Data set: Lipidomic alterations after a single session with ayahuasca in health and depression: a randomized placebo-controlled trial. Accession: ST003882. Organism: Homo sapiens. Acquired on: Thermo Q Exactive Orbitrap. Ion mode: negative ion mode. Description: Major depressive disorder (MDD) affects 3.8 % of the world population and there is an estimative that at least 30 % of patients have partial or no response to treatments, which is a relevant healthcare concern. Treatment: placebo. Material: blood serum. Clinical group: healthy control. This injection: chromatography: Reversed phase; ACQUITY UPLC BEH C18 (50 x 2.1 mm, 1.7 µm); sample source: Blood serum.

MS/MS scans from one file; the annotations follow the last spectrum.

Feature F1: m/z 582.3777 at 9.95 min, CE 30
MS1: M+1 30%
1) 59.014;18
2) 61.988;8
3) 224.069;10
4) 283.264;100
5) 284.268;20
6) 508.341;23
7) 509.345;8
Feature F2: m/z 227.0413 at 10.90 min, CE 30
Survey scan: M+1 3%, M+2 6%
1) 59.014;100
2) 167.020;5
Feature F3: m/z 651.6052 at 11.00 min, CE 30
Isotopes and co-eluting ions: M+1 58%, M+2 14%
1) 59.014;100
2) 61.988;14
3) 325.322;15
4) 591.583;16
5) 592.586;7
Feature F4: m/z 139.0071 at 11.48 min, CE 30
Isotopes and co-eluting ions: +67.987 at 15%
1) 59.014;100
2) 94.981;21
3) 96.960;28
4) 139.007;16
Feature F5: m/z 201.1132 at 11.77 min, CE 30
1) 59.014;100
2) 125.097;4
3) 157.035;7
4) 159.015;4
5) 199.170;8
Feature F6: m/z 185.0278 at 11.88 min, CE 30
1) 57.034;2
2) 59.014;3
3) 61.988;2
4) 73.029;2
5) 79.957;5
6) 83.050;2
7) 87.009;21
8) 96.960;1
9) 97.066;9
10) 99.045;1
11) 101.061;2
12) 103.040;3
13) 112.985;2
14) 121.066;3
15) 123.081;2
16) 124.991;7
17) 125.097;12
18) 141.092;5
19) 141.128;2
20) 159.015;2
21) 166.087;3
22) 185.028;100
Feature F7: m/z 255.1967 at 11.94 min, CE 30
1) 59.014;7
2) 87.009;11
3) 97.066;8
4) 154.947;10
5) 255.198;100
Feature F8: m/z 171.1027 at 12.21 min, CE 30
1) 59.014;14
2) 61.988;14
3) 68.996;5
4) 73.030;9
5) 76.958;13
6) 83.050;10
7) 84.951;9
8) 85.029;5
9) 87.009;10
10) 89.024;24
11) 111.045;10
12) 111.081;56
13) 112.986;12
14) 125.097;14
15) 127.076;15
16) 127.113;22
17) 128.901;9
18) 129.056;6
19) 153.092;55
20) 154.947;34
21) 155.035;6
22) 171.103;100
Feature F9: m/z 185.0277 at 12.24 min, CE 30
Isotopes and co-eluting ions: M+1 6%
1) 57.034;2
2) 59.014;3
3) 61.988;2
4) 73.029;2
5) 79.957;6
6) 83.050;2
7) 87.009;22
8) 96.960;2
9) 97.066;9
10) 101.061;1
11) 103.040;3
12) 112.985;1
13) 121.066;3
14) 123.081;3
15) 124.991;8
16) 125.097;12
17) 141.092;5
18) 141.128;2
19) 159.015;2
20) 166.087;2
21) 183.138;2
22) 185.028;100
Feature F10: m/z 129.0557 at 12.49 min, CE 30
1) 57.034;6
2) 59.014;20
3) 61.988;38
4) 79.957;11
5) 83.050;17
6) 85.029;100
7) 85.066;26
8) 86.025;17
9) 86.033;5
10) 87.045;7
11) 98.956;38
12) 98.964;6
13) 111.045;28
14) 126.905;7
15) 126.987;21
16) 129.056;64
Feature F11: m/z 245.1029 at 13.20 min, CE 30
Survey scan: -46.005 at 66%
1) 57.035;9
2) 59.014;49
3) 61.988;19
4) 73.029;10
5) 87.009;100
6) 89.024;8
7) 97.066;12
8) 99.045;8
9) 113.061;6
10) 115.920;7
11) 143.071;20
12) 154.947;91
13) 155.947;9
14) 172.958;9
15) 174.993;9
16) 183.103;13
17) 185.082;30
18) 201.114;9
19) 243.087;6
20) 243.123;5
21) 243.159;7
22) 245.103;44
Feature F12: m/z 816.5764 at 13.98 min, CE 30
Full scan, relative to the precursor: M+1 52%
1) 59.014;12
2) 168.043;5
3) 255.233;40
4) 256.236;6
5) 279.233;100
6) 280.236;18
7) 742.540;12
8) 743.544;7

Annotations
F1 (582.3777): Lipid LPC 18:0 (C26H54NO7P, [M+CH3COO]-), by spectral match. Compound class: lysophosphatidylcholine.
Annotated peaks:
- 508.341 = C25H51NO7P-
- 283.264 = C18H35O2-
- 224.069 = C7H15NO5P-
F2 (227.0413): Formula only (level 4): C6H12O9, [M-H]-.
Annotated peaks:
- 167.020 = C4H7O7-
- 59.014 = C2H3O2-
F3 (651.6052): Composition C40H79N2O4-; not identified further. Estimated probability 0.93.
Annotated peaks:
- 591.583 = C38H75N2O2-
- 325.322 = C20H41N2O-
- 59.014 = C2H3O2-
F4 (139.0071): Likely formula C3H8O4S ([M-H]-, ion C3H7O4S-). Estimated probability 0.90.
Annotated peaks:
- 139.007 = C3H7O4S- (precursor)
- 96.960 = HO4S-
- 94.981 = CH3O3S-
- 59.014 = C2H3O2-
F5 (201.1132): Composition C10H17O4-; not identified further. Estimated probability 1.00.
Annotated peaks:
- 125.097 = C8H13O-
- 59.014 = C2H3O2-
F6 (185.0278): Likely formula C8H10O3S ([M-H]-, ion C8H9O3S-). Likely class: Benzene and substituted derivatives.
Annotated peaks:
- 185.028 = C8H9O3S- (precursor)
- 121.066 = C8H9O-
- 103.040 = C4H7O3-
- 99.045 = C5H7O2-
- 97.066 = C6H9O-
- 87.009 = C3H3O3-
- 83.050 = C5H7O-
- 73.029 = C3H5O2-
- 59.014 = C2H3O2-
- 57.034 = C3H5O-
Ranked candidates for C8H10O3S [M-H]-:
- 4-ethylphenylsulfonic acid, CCc1ccc(S(=O)(=O)O)cc1: 0.10
- 2,4-Dimethylbenzenesulfonic acid, Cc1ccc(S(=O)(=O)O)c(C)c1: 0.04
- not listed: 0.86
F7 (255.1967): Composition C15H27O3-; not identified further. Estimated probability 0.97.
Annotated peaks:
- 255.198 = C15H27O3- (precursor)
- 97.066 = C6H9O-
- 87.009 = C3H3O3-
- 59.014 = C2H3O2-
F8 (171.1027): Composition C9H15O3-; not identified further.
Annotated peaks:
- 171.103 = C9H15O3- (precursor)
- 153.092 = C9H13O2-
- 129.056 = C6H9O3-
- 127.113 = C8H15O-
- 127.076 = C7H11O2-
- 125.097 = C8H13O-
- 111.081 = C7H11O-
- 111.045 = C6H7O2-
- 89.024 = C3H5O3-
- 87.009 = C3H3O3-
- 85.029 = C4H5O2-
- 83.050 = C5H7O-
- 73.030 = C3H5O2-
- 59.014 = C2H3O2-
F9 (185.0277): Likely formula C8H10O3S ([M-H]-, ion C8H9O3S-).
Annotated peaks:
- 185.028 = C8H9O3S- (precursor)
- 121.066 = C8H9O-
- 103.040 = C4H7O3-
- 97.066 = C6H9O-
- 87.009 = C3H3O3-
- 83.050 = C5H7O-
- 73.029 = C3H5O2-
- 59.014 = C2H3O2-
- 57.034 = C3H5O-
Ranked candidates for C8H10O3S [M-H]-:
- 4-ethylphenylsulfonic acid, CCc1ccc(S(=O)(=O)O)cc1: 0.10
- 2,4-Dimethylbenzenesulfonic acid, Cc1ccc(S(=O)(=O)O)c(C)c1: 0.04
- not listed: 0.86
F10 (129.0557): Composition C6H9O3-; not identified further.
Annotated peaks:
- 129.056 = C6H9O3- (precursor)
- 111.045 = C6H7O2-
- 87.045 = C4H7O2-
- 85.066 = C5H9O-
- 85.029 = C4H5O2-
- 83.050 = C5H7O-
- 59.014 = C2H3O2-
- 57.034 = C3H5O-
F11 (245.1029): Composition C11H17O6-; not identified further. Estimated probability 0.90.
Annotated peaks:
- 245.103 = C11H17O6- (precursor)
- 201.114 = C10H17O4-
- 185.082 = C9H13O4-
- 183.103 = C10H15O3-
- 143.071 = C7H11O3-
- 113.061 = C6H9O2-
- 99.045 = C5H7O2-
- 97.066 = C6H9O-
- 89.024 = C3H5O3-
- 87.009 = C3H3O3-
- 73.029 = C3H5O2-
- 59.014 = C2H3O2-
- 57.035 = C3H5O-
F12 (816.5764): Fragments are those of a phosphatidylcholine. Mass fits PC 16:0_18:2, C42H80NO8P, as [M+CH3COO]-. Chain lengths come from the fragments; sn-positions and double-bond positions are open.
Annotated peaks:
- 742.540 = C41H77NO8P-
- 279.233 = C18H31O2-
- 255.233 = C16H31O2-
- 168.043 = C4H11NO4P-
- 59.014 = C2H3O2-
